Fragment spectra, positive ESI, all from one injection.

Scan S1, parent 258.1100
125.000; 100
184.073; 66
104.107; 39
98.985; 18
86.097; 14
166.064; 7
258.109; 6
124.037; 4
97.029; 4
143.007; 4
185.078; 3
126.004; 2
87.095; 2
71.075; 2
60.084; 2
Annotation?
[M+H]+, C8H20NO6P, C[N+](C)(C)CCOP(=O)([O-])OCC(O)CO, Glycero-3-phosphocholine [level 2]. (Lipids and lipid-like molecules > Glycerophospholipids). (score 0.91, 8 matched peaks). Eluted at 19 s.
Assigned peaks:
86.097 C5H12N+
98.985 H4O4P+
104.107 C5H14NO+ choline
125.000 C2H6O4P+
166.064 C5H13NO3P+ from *P(=O)([O-])OCC[N+](C)(C)C
184.073 C5H15NO4P+ phosphocholine head group
258.109 C8H21NO6P+ (precursor)

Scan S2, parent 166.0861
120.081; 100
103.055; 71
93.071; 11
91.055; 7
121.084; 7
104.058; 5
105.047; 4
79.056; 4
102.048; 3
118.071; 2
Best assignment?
Level 2: Phenylalanine | C9H11NO2 | [M+H]+ | NC(Cc1ccccc1)C(=O)O No standard was run, so an isomer is possible. (Organic acids and derivatives > Carboxylic acids and derivatives). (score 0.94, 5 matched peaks). Eluted at 29 s.
Assigned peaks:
91.055 C7H7+ benzyl/tropylium
93.071 C7H9+ from *Cc1ccccc1
103.055 C8H7+ (CH5NO2 lost)
120.081 C8H10N+ phenylalanine immonium

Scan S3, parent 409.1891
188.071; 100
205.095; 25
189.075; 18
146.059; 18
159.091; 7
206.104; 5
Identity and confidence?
Ion formula C22H25N4O4+; adduct and structure open. Likely class: Indoles and derivatives. Estimated probability 0.99. Eluted at 53 s.
Assigned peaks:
146.059 C7H6N4+•
159.091 C10H11N2+
188.071 C11H10NO2+
205.095 C6H13N4O4+
Ranked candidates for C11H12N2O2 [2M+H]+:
Tryptophan, NC(Cc1c[nH]c2ccccc12)C(=O)O, p=0.30
something else, p=0.70

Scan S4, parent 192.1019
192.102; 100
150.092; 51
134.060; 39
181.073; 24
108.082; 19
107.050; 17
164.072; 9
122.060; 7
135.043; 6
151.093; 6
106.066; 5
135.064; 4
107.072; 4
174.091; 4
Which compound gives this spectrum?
Ion formula C11H14NO2+; adduct and structure open. Likely class: Pyridines and derivatives. Estimated probability 1.00. Eluted at 166 s.
Assigned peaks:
106.066 C7H8N+ (C4H6O2 lost)
107.050 C7H7O+ (C4H7NO lost)
108.082 C7H10N+ (C4H4O2 lost)
122.060 C7H8NO+ (C4H6O lost)
134.060 C8H8NO+ (C3H6O lost)
150.092 C9H12NO+ (C2H2O lost)
164.072 C9H10NO2+ (C2H4 lost)
174.091 C11H12NO+ (H2O lost)
192.102 C11H14NO2+ (precursor)

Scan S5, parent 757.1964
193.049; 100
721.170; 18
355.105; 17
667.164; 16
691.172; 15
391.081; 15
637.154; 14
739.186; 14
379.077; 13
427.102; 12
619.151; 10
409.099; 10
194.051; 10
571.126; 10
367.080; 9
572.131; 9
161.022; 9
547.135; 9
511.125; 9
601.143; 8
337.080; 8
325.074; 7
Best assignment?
Ion C34H41BrF3N2O9+; neutral C34H40BrF3N2O9, RDBE 14; structure open. Eluted at 224 s.
Assigned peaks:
193.049 C10H9O4+
721.170 C34H38BrF2NO9+•
739.186 C34H39BrF3N2O8+ (H2O lost)

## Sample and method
Source given for the study: food metagenome
Acquired on: maXis
Run details: extract: ethanol; food description: farro uncooked; method: C18 RP-UHPLC, positive mode LC-MS/MS, Bruker maXis Impact; material: Flavored_pasta
Title: GFOP - Food - Plate22 grain complex
Accession: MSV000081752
